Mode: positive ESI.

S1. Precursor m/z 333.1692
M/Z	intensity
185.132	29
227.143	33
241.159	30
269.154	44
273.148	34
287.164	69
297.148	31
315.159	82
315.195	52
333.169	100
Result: Ion formula C19H25O5+; adduct and structure open. (p = 1.00). Retention time: 7.4 min.
Peaks: 333.169: C19H25O5+ (precursor) | 315.159: C19H23O4+ (H2O lost) | 297.148: C19H21O3+ (2 H2O lost) | 287.164: C18H23O3+ (CH2O2 lost) | 273.148: C17H21O3+ (C2H4O2 lost) | 269.154: C18H21O2+ (CH2O2 + H2O lost) | 241.159: C17H21O+ (C2H4O4 lost) | 227.143: C16H19O+ (C3H6O4 lost) | 185.132: C14H17+ (C5H8O5 lost)

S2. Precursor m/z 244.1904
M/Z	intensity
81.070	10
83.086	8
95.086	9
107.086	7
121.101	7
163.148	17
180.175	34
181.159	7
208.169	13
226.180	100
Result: C13H26NO3+; most likely C13H25NO3 as [M+H]+. No structure assigned. Likely class: Fatty Acyls. (p = 0.99). Retention time: 7.5 min.
Possible structures for C13H25NO3 [M+H]+ (probability): 0.21 13-amino-13-oxotridecanoic acid, NC(=O)CCCCCCCCCCCC(=O)O (in silico) | 0.79 none of these
Peaks: 226.180: C13H24NO2+ (H2O lost) | 208.169: C13H22NO+ (2 H2O lost) | 181.159: C12H21O+ (CH5NO2 lost) | 180.175: C12H22N+ (CH2O2 + H2O lost) | 163.148: C12H19+ (CH7NO3 lost) | 121.101: C9H13+ (C4H13NO3 lost) | 107.086: C8H11+ (C5H15NO3 lost) | 95.086: C7H11+ (C6H15NO3 lost) | 83.086: C6H11+ (C7H15NO3 lost) | 81.070: C6H9+ (C7H17NO3 lost)

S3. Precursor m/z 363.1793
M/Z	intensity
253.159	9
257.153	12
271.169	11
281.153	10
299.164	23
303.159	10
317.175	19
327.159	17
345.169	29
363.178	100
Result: Unassigned. Retention time: 7.1 min.

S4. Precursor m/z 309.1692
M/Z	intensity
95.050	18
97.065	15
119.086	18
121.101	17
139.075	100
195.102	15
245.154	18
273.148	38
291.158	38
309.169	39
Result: Ion formula C17H25O5+; adduct and structure open. (p = 1.00). Retention time: 7.3 min.
Peaks: 309.169: C17H25O5+ (precursor) | 245.154: C16H21O2+ (CH2O2 + H2O lost) | 195.102: C11H15O3+ (C6H10O2 lost) | 139.075: C8H11O2+ (C9H14O3 lost) | 121.101: C9H13+ (C8H12O5 lost) | 119.086: C9H11+ (C8H14O5 lost) | 97.065: C6H9O+ | 95.050: C6H7O+

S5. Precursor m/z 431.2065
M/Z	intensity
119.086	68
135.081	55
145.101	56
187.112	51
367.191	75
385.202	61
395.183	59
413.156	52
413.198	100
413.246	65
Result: Unassigned. Retention time: 7.3 min.

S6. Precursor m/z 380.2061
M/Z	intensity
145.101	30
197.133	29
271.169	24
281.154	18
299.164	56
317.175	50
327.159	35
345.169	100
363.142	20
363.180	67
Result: C20H30NO6+; most likely C20H26O6 as [M+NH4]+. No structure assigned. (p = 0.96). Retention time: 7.4 min.
Peaks: 363.180: C20H27O6+ (NH3 lost) | 345.169: C20H25O5+ (H2O + NH3 lost) | 327.159: C20H23O4+ (2 H2O + NH3 lost) | 317.175: C19H25O4+ (CH5NO2 lost) | 299.164: C19H23O3+ (CH7NO3 lost) | 281.154: C19H21O2+ (CH9NO4 lost) | 271.169: C18H23O2+ (C2H7NO4 lost) | 197.133: C15H17+ (C5H13NO6 lost) | 145.101: C11H13+

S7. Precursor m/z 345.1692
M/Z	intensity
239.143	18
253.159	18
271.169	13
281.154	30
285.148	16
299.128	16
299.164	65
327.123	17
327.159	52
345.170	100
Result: Ion formula C20H25O5+; adduct and structure open. (p = 1.00). Retention time: 7.1 min.
Peaks: 345.170: C20H25O5+ (precursor) | 327.159: C20H23O4+ (H2O lost) | 299.164: C19H23O3+ (CH2O2 lost) | 299.128: C18H19O4+ (C2H6O lost) | 285.148: C18H21O3+ (C2H4O2 lost) | 281.154: C19H21O2+ (CH2O2 + H2O lost) | 271.169: C18H23O2+ (C2H2O3 lost) | 253.159: C18H21O+ (C2H4O4 lost) | 239.143: C17H19O+ (C3H6O4 lost)

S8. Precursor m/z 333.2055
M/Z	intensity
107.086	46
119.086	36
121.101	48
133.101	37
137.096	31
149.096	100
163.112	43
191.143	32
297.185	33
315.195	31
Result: Ion formula C20H29O4+; adduct and structure open. (p = 1.00). Retention time: 7.5 min.
Peaks: 315.195: C20H27O3+ (H2O lost) | 297.185: C20H25O2+ (2 H2O lost) | 191.143: C13H19O+ (C7H10O3 lost) | 163.112: C11H15O+ (C9H14O3 lost) | 149.096: C10H13O+ (C10H16O3 lost) | 137.096: C9H13O+ (C11H16O3 lost) | 133.101: C10H13+ | 121.101: C9H13+ | 119.086: C9H11+ | 107.086: C8H11+

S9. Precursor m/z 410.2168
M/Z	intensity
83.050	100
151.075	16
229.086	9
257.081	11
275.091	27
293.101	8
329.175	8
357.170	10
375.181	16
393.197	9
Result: C21H32NO7+; most likely C21H28O7 as [M+NH4]+. No structure assigned. (p = 0.95). Retention time: 7.1 min.
Peaks: 375.181: C21H27O6+ (H2O + NH3 lost) | 357.170: C21H25O5+ (2 H2O + NH3 lost) | 329.175: C20H25O4+ (CH7NO3 lost) | 151.075: C9H11O2+ | 83.050: C5H7O+

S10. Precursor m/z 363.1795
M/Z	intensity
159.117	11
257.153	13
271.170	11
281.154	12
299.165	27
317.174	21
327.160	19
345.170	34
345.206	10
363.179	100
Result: C20H27O6+; most likely C20H26O6 as [M+H]+. No structure assigned. (p = 0.93). Retention time: 7.5 min.
Peaks: 363.179: C20H27O6+ (precursor) | 345.170: C20H25O5+ (H2O lost) | 327.160: C20H23O4+ (2 H2O lost) | 299.165: C19H23O3+ (CH2O2 + H2O lost) | 281.154: C19H21O2+ (CH6O4 lost) | 271.170: C18H23O2+ (C2H4O4 lost) | 257.153: C17H21O2+ (C3H6O4 lost) | 159.117: C12H15+

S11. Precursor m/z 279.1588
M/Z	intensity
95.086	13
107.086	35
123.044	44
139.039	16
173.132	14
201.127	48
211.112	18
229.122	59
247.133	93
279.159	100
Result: C16H23O4+; most likely C16H22O4 as [M+H]+. No structure assigned. Likely class: Prenol lipids. (p = 0.99). Retention time: 7.5 min.
Possible structures for C16H22O4 [M+H]+ (probability): 0.13 COC1c2c(C)coc2C(=O)C2C(O)CCC(C)C12C (in silico) | 0.04 COC1CCC(C)C2(C)C(O)c3c(C)coc3C(=O)C12 (in silico) | 0.83 none of these
Peaks: 279.159: C16H23O4+ (precursor) | 247.133: C15H19O3+ (CH4O lost) | 229.122: C15H17O2+ (CH6O2 lost) | 211.112: C15H15O+ (CH8O3 lost) | 201.127: C14H17O+ (C2H6O3 lost) | 173.132: C13H17+ (C3H6O4 lost) | 139.039: C7H7O3+ (C9H16O lost) | 123.044: C7H7O2+ (C9H16O2 lost) | 107.086: C8H11+ (C8H12O4 lost) | 95.086: C7H11+ (C9H12O4 lost)

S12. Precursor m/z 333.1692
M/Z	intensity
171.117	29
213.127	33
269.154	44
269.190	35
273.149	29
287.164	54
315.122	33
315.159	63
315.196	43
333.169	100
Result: Ion formula C19H25O5+; adduct and structure open. (p = 1.00). Retention time: 6.8 min.
Peaks: 333.169: C19H25O5+ (precursor) | 315.159: C19H23O4+ (H2O lost) | 287.164: C18H23O3+ (CH2O2 lost) | 273.149: C17H21O3+ (C2H4O2 lost) | 269.154: C18H21O2+ (CH2O2 + H2O lost) | 213.127: C15H17O+ (C4H8O4 lost) | 171.117: C13H15+ (C6H10O5 lost)

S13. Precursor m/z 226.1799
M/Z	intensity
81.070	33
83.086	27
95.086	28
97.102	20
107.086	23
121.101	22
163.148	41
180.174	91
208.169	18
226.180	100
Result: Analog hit: Brassylic acid | O=C(O)CCCCCCCCCCCC(=O)O | [M+H-H2O]+ | delta -0.9840 | +HN -O. (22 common, 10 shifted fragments) That gives C13H24NO2+. Likely change: O replaced by NH (such as acid to amide). The link is tentative. Retention time: 7.5 min.
Peaks: 226.180: C13H24NO2+ (precursor) | 208.169: C13H22NO+ (H2O lost) | 180.174: C12H22N+ (CH2O2 lost) | 163.148: C12H19+ (CH5NO2 lost) | 121.101: C9H13+ (C4H11NO2 lost) | 107.086: C8H11+ (C5H13NO2 lost) | 97.102: C7H13+ (C6H11NO2 lost) | 95.086: C7H11+ (C6H13NO2 lost) | 83.086: C6H11+ (C7H13NO2 lost) | 81.070: C6H9+ (C7H15NO2 lost)

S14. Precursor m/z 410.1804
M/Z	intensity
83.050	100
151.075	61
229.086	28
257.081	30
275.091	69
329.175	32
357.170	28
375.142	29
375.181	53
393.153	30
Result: C20H28NO8+; most likely C20H24O8 as [M+NH4]+. No structure assigned. (p = 0.99). Retention time: 7.0 min.
Peaks: 275.091: C15H15O5+ (C5H13NO3 lost) | 229.086: C14H13O3+ (C6H15NO5 lost) | 151.075: C9H11O2+ | 83.050: C5H7O+

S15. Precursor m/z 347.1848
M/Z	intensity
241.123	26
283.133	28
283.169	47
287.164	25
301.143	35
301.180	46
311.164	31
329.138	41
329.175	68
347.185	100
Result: Ion formula C20H27O5+; adduct and structure open. (p = 1.00). Retention time: 6.9 min.
Peaks: 347.185: C20H27O5+ (precursor) | 329.175: C20H25O4+ (H2O lost) | 311.164: C20H23O3+ (2 H2O lost) | 301.180: C19H25O3+ (CH2O2 lost) | 301.143: C18H21O4+ (C2H6O lost) | 287.164: C18H23O3+ (C2H4O2 lost) | 283.169: C19H23O2+ (CH2O2 + H2O lost) | 283.133: C18H19O3+ (C2H8O2 lost) | 241.123: C16H17O2+ (C4H10O3 lost)

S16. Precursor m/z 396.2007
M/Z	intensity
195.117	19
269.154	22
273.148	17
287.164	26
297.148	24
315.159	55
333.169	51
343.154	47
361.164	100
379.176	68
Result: C20H30NO7+; most likely C20H26O7 as [M+NH4]+. No structure assigned. (p = 0.96). Retention time: 7.1 min.
Peaks: 379.176: C20H27O7+ (NH3 lost) | 361.164: C20H25O6+ (H2O + NH3 lost) | 343.154: C20H23O5+ (2 H2O + NH3 lost) | 333.169: C19H25O5+ (CH5NO2 lost) | 315.159: C19H23O4+ (CH7NO3 lost) | 297.148: C19H21O3+ (CH9NO4 lost) | 287.164: C18H23O3+ (C2H7NO4 lost) | 269.154: C18H21O2+ (C2H9NO5 lost) | 195.117: C15H15+

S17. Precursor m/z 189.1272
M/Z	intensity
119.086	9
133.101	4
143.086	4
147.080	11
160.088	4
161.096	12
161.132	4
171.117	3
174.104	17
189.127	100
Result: Ion formula C13H17O+; adduct and structure open. (p = 1.00). Retention time: 6.9 min.
Peaks: 189.127: C13H17O+ (precursor) | 174.104: C12H14O+• | 171.117: C13H15+ (H2O lost) | 161.132: C12H17+ (CO lost) | 161.096: C11H13O+ (C2H4 lost) | 160.088: C11H12O+• | 147.080: C10H11O+ (C3H6 lost) | 143.086: C11H11+ (C2H6O lost) | 133.101: C10H13+ (C3H4O lost) | 119.086: C9H11+ (C4H6O lost)

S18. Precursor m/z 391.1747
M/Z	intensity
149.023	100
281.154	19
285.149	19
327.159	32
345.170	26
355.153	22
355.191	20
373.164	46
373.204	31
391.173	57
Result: No annotation. Retention time: 6.8 min.

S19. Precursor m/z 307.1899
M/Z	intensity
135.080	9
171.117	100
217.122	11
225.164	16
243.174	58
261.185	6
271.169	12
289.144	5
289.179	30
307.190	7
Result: Ion formula C18H27O4+; adduct and structure open. (p = 1.00). Retention time: 7.4 min.
Peaks: 307.190: C18H27O4+ (precursor) | 271.169: C18H23O2+ (2 H2O lost) | 261.185: C17H25O2+ (CH2O2 lost) | 243.174: C17H23O+ (CH2O2 + H2O lost) | 225.164: C17H21+ (CH6O4 lost) | 217.122: C14H17O2+ (C4H10O2 lost) | 171.117: C13H15+ (C5H12O4 lost)

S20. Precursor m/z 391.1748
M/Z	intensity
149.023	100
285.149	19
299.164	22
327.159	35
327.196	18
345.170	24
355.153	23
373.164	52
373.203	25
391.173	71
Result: No annotation. Retention time: 6.7 min.

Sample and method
Source given for the study: environmental samples
MS platform: Q Exactive
Preparation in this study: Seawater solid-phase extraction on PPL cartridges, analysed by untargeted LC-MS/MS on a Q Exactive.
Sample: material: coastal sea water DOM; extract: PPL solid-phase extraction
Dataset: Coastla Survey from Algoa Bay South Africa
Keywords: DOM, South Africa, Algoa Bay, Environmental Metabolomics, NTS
